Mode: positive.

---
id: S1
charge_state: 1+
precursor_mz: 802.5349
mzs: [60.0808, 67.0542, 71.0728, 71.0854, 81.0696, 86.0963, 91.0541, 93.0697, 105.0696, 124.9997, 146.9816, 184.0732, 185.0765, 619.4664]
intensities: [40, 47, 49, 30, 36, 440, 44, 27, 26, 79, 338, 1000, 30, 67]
ion: [null, "C5H7+", null, null, null, "C5H12N+", "C7H7+", null, null, null, "C2H5NaO4P+", null, null, "C32H69NaO7P+"]
Annotation: The ion is C44H78NNaO8P+. Likely class: Glycerophospholipids. Energy setting: 27.5.

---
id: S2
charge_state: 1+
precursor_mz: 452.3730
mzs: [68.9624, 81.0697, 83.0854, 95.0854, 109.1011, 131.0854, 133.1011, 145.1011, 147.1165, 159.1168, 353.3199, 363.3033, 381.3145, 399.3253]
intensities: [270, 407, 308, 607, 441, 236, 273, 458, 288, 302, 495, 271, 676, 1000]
ion: [null, "C6H9+", "C6H11+", "C7H11+", "C8H13+", "C10H11+", "C10H13+", "C11H13+", "C11H15+", "C12H15+", "C26H41+ (loss of CH9NO4)", "C27H39+ (loss of H11NO4)", "C27H41O+ (loss of H9NO3)", "C27H43O2+ (loss of 2 H2O + NH3)"]
Annotation: Ion C27H50NO4+, likely [M+NH4]+ of C27H46O4; structure open. Energy setting: 27.5.

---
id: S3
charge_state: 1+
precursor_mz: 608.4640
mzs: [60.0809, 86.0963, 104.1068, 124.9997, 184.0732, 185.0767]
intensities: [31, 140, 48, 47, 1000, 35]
ion: [null, "C5H12N+", "C5H14NO+", "C2H6O4P+", null, null]
Annotation: LPC 24:0, C32H66NO7P, [M+H]+; lysophosphatidylcholine by its class-specific fragments. Energy setting: 27.5.
